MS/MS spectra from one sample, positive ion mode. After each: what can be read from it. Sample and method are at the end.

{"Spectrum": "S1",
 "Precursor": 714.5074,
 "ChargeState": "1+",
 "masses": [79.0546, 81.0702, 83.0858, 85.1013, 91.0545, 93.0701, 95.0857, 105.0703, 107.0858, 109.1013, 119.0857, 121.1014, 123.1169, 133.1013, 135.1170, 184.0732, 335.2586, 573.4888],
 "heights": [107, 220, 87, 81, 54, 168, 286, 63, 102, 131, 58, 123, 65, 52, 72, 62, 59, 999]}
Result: Composition C39H73NO8P+; not identified further. Likely class: Glycerophospholipids. Elutes at 325 s.
Assigned peaks: m/z 573.4888 C37H65O4+ loss of C2H8NO4P; m/z 335.2586 C21H35O3+; m/z 184.0732 C5H15NO4P+; m/z 135.1170 C10H15+; m/z 133.1013 C10H13+; m/z 123.1169 C9H15+; m/z 121.1014 C9H13+; m/z 119.0857 C9H11+; m/z 109.1013 C8H13+; m/z 107.0858 C8H11+; m/z 105.0703 C8H9+; m/z 95.0857 C7H11+; m/z 93.0701 C7H9+; m/z 91.0545 C7H7+; m/z 85.1013 C6H13+; m/z 83.0858 C6H11+; m/z 81.0702 C6H9+; m/z 79.0546 C6H7+

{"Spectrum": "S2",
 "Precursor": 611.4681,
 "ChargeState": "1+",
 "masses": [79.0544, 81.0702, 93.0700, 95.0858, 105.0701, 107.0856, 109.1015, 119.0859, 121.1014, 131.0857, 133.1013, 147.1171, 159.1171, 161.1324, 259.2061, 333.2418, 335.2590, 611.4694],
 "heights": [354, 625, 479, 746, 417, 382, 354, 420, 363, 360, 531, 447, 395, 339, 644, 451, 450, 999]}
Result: Composition C39H63O5+; not identified further. Elutes at 345 s.
Assigned peaks: m/z 611.4694 C39H63O5+ (precursor); m/z 335.2590 C21H35O3+; m/z 333.2418 C21H33O3+; m/z 259.2061 C18H27O+; m/z 161.1324 C12H17+; m/z 159.1171 C12H15+; m/z 147.1171 C11H15+; m/z 133.1013 C10H13+; m/z 131.0857 C10H11+; m/z 121.1014 C9H13+; m/z 119.0859 C9H11+; m/z 109.1015 C8H13+; m/z 107.0856 C8H11+; m/z 105.0701 C8H9+; m/z 95.0858 C7H11+; m/z 93.0700 C7H9+; m/z 81.0702 C6H9+; m/z 79.0544 C6H7+

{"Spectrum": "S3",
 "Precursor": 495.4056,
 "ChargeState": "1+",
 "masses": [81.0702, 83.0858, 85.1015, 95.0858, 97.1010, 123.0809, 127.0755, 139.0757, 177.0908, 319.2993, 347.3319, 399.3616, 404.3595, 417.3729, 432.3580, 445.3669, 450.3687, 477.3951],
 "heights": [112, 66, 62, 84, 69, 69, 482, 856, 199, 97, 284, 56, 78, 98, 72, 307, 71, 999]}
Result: Composition C30H55O5+; not identified further. Elutes at 359 s.
Assigned peaks: m/z 477.3951 C30H53O4+ loss of H2O; m/z 445.3669 C29H49O3+ loss of CH6O2; m/z 417.3729 C28H49O2+ loss of C2H6O3; m/z 399.3616 C28H47O+ loss of C2H8O4; m/z 347.3319 C24H43O+ loss of C6H12O4; m/z 319.2993 C22H39O+ loss of C8H16O4; m/z 177.0908 C11H13O2+; m/z 139.0757 C8H11O2+; m/z 127.0755 C7H11O2+; m/z 123.0809 C8H11O+; m/z 97.1010 C7H13+; m/z 95.0858 C7H11+; m/z 85.1015 C6H13+; m/z 83.0858 C6H11+; m/z 81.0702 C6H9+

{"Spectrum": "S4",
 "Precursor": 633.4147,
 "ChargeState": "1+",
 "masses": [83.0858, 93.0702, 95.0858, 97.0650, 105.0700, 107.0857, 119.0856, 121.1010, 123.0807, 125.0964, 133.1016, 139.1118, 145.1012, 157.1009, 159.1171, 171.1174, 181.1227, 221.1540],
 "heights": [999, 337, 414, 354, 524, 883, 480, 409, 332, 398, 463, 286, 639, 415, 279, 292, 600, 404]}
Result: Composition C40H57O6+; not identified further. Elutes at 328 s.
Assigned peaks: m/z 221.1540 C14H21O2+; m/z 181.1227 C11H17O2+; m/z 171.1174 C13H15+; m/z 159.1171 C12H15+; m/z 157.1009 C12H13+; m/z 145.1012 C11H13+; m/z 139.1118 C9H15O+; m/z 133.1016 C10H13+; m/z 125.0964 C8H13O+; m/z 123.0807 C8H11O+; m/z 121.1010 C9H13+; m/z 119.0856 C9H11+; m/z 107.0857 C8H11+; m/z 105.0700 C8H9+; m/z 97.0650 C6H9O+; m/z 95.0858 C7H11+; m/z 93.0702 C7H9+; m/z 83.0858 C6H11+

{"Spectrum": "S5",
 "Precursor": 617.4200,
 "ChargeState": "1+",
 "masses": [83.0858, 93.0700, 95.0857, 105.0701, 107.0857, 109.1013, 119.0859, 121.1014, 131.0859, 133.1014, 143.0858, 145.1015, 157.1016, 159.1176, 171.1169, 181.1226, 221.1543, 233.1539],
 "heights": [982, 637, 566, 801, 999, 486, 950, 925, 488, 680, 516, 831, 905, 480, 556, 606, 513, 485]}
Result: Level 3: related to the [M+H]+ ion of Antheraxanthin, CC(C=CC=C(C)C=CC1=C(C)CC(O)CC1(C)C)=CC=CC=C(C)C=CC=C(C)C=CC12OC1(C)CC(O)CC2(C)C, with +O2 (+31.9898 Da). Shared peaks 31, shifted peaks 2. That gives C40H56O5 ([M+H]+). The link is tentative. Elutes at 322 s.
Assigned peaks: m/z 233.1539 C15H21O2+; m/z 221.1543 C14H21O2+; m/z 171.1169 C13H15+; m/z 159.1176 C12H15+; m/z 157.1016 C12H13+; m/z 145.1015 C11H13+; m/z 143.0858 C11H11+; m/z 133.1014 C10H13+; m/z 131.0859 C10H11+; m/z 121.1014 C9H13+; m/z 119.0859 C9H11+; m/z 109.1013 C8H13+; m/z 107.0857 C8H11+; m/z 105.0701 C8H9+; m/z 95.0857 C7H11+; m/z 93.0700 C7H9+

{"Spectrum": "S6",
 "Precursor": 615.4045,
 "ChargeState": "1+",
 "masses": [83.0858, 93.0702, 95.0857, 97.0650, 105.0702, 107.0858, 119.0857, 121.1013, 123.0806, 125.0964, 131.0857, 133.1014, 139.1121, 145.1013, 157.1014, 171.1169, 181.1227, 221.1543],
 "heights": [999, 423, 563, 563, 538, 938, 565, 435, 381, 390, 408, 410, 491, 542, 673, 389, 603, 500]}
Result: Best ion formula, uncertain: C40H55O5+. Another ion of the same compound would help confirm this. Elutes at 327 s.
Assigned peaks: m/z 221.1543 C14H21O2+; m/z 181.1227 C11H17O2+; m/z 171.1169 C13H15+; m/z 157.1014 C12H13+; m/z 145.1013 C11H13+; m/z 139.1121 C9H15O+; m/z 133.1014 C10H13+; m/z 131.0857 C10H11+; m/z 125.0964 C8H13O+; m/z 123.0806 C8H11O+; m/z 121.1013 C9H13+; m/z 119.0857 C9H11+; m/z 107.0858 C8H11+; m/z 105.0702 C8H9+; m/z 97.0650 C6H9O+; m/z 95.0857 C7H11+; m/z 93.0702 C7H9+; m/z 83.0858 C6H11+

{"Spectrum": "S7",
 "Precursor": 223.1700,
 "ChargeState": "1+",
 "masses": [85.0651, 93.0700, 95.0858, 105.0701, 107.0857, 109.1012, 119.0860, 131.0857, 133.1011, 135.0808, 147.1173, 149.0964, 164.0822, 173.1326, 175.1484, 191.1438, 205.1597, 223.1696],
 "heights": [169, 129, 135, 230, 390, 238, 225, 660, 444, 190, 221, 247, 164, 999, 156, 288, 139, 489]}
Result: Composition C14H23O2+; not identified further. Elutes at 339 s.
Assigned peaks: m/z 223.1696 C14H23O2+ (precursor); m/z 205.1597 C14H21O+ loss of H2O; m/z 191.1438 C13H19O+ loss of CH4O; m/z 175.1484 C13H19+ loss of CH4O2; m/z 173.1326 C13H17+ loss of CH6O2; m/z 149.0964 C10H13O+ loss of C4H10O; m/z 147.1173 C11H15+ loss of C3H8O2; m/z 135.0808 C9H11O+ loss of C5H12O; m/z 133.1011 C10H13+ loss of C4H10O2; m/z 119.0860 C9H11+ loss of C5H12O2; m/z 109.1012 C8H13+ loss of C6H10O2; m/z 107.0857 C8H11+ loss of C6H12O2; m/z 105.0701 C8H9+ loss of C6H14O2; m/z 95.0858 C7H11+ loss of C7H12O2; m/z 93.0700 C7H9+ loss of C7H14O2; m/z 85.0651 C5H9O+ loss of C9H14O

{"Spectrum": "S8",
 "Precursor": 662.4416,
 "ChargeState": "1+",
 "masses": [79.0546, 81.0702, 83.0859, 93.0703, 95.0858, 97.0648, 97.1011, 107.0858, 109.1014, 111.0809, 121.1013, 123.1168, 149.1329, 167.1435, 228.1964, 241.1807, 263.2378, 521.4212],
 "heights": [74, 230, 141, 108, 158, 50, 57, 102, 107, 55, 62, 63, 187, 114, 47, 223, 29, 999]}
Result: Composition C34H65NO9P+; not identified further. Likely class: Glycerophospholipids. Elutes at 324 s.
Assigned peaks: m/z 521.4212 C32H57O5+ loss of C2H8NO4P; m/z 241.1807 C14H25O3+; m/z 228.1964 C13H26NO2+; m/z 167.1435 C11H19O+; m/z 149.1329 C11H17+; m/z 123.1168 C9H15+; m/z 121.1013 C9H13+; m/z 111.0809 C7H11O+; m/z 109.1014 C8H13+; m/z 107.0858 C8H11+; m/z 97.1011 C7H13+; m/z 97.0648 C6H9O+; m/z 95.0858 C7H11+; m/z 93.0703 C7H9+; m/z 83.0859 C6H11+; m/z 81.0702 C6H9+; m/z 79.0546 C6H7+

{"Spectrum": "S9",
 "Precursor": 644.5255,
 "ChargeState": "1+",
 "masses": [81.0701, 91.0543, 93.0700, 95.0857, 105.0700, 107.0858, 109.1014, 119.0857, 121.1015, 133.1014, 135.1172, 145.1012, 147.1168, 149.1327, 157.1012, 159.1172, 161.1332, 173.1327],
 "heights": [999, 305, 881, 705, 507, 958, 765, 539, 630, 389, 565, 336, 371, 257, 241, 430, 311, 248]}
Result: Likely formula C40H66O5 ([M+NH4]+, ion C40H70NO5+). Likely class: Prenol lipids. Elutes at 351 s.
Assigned peaks: m/z 173.1327 C13H17+; m/z 161.1332 C12H17+; m/z 159.1172 C12H15+; m/z 157.1012 C12H13+; m/z 149.1327 C11H17+; m/z 147.1168 C11H15+; m/z 145.1012 C11H13+; m/z 135.1172 C10H15+; m/z 133.1014 C10H13+; m/z 121.1015 C9H13+; m/z 119.0857 C9H11+; m/z 109.1014 C8H13+; m/z 107.0858 C8H11+; m/z 105.0700 C8H9+; m/z 95.0857 C7H11+; m/z 93.0700 C7H9+; m/z 91.0543 C7H7+; m/z 81.0701 C6H9+

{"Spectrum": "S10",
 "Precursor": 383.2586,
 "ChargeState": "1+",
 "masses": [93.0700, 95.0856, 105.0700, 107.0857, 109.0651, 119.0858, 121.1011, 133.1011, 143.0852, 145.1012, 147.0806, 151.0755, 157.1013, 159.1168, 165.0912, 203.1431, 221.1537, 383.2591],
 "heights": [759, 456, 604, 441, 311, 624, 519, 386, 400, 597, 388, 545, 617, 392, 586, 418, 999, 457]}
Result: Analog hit: terpestacin | CC1=CCC2(C)C(=O)C(O)=C(C(C)CO)C2CC=C(C)C(O)CCC(C)=CCC1 | [M+H-H2O]+ | delta -2.0157 | -H2. (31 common, 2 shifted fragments) Ion formula C25H35O3+. The scaffold is a hypothesis. Elutes at 317 s.
Assigned peaks: m/z 383.2591 C25H35O3+ (precursor); m/z 203.1431 C14H19O+ loss of C11H16O2; m/z 159.1168 C12H15+; m/z 157.1013 C12H13+; m/z 151.0755 C9H11O2+; m/z 147.0806 C10H11O+; m/z 145.1012 C11H13+; m/z 143.0852 C11H11+; m/z 133.1011 C10H13+; m/z 121.1011 C9H13+; m/z 119.0858 C9H11+; m/z 107.0857 C8H11+; m/z 105.0700 C8H9+; m/z 95.0856 C7H11+; m/z 93.0700 C7H9+

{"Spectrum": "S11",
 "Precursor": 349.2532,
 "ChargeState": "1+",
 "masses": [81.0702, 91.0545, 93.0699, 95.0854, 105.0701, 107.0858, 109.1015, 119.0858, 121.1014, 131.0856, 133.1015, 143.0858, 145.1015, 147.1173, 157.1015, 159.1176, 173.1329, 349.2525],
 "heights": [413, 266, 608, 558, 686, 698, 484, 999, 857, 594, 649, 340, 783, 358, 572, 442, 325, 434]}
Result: Composition C25H33O+; not identified further. Elutes at 327 s.
Assigned peaks: m/z 349.2525 C25H33O+ (precursor); m/z 173.1329 C13H17+ loss of C12H16O; m/z 159.1176 C12H15+ loss of C13H18O; m/z 157.1015 C12H13+ loss of C13H20O; m/z 147.1173 C11H15+; m/z 145.1015 C11H13+; m/z 143.0858 C11H11+; m/z 133.1015 C10H13+; m/z 131.0856 C10H11+; m/z 121.1014 C9H13+; m/z 119.0858 C9H11+; m/z 109.1015 C8H13+; m/z 107.0858 C8H11+; m/z 105.0701 C8H9+; m/z 95.0854 C7H11+; m/z 93.0699 C7H9+; m/z 91.0545 C7H7+; m/z 81.0702 C6H9+
Ranked candidates: CC(C=O)=CC=CC=C(C)C=CC=C(C)C=CC1C(C)=CC(O)CC1(C)C as [M+H-H2O]+, p=0.09; CC(C=O)=CC=CC=C(C)C=CC=C(C)C=CC1C(C)=CC=CC1(C)C as [M+H]+ (in silico), p=0.04; CC(C)=CC=CC(C)=CC=CC(C)=CC=CC=C(C)C=CC=C(C)C=O as [M+H]+ (in silico), p=0.03; something else, p=0.84

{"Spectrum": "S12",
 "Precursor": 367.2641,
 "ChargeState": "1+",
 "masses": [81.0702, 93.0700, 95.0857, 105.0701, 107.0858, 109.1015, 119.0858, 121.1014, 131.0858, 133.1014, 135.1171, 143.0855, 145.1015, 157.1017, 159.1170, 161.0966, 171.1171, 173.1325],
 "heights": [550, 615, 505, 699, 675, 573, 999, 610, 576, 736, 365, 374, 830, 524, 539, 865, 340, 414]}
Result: Composition C25H35O2+; not identified further. Likely class: Prenol lipids. Elutes at 328 s.
Assigned peaks: m/z 173.1325 C13H17+ loss of C12H18O2; m/z 171.1171 C13H15+ loss of C12H20O2; m/z 161.0966 C11H13O+; m/z 159.1170 C12H15+; m/z 157.1017 C12H13+; m/z 145.1015 C11H13+; m/z 143.0855 C11H11+; m/z 135.1171 C10H15+; m/z 133.1014 C10H13+; m/z 131.0858 C10H11+; m/z 121.1014 C9H13+; m/z 119.0858 C9H11+; m/z 109.1015 C8H13+; m/z 107.0858 C8H11+; m/z 105.0701 C8H9+; m/z 95.0857 C7H11+; m/z 93.0700 C7H9+; m/z 81.0702 C6H9+
Ranked candidates: CC(C=O)=CC=CC=C(C)C=CC=C(C)C=CC1C(C)=CC(O)CC1(C)C as [M+H]+, p=0.19; CC(C=O)=CC=CC=C(C)C=CC=C(C)C=CC1(O)C(C)(C)CCCC1(C)O as [M+H-H2O]+, p=0.08; something else, p=0.73

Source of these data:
Organism: Cucumis melo (melon)
Instrument: Q Exactive
Time: 5 days
Treatment: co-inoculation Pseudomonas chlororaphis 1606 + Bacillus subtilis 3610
Material: leaves
Data set: bacterized leaves
Repository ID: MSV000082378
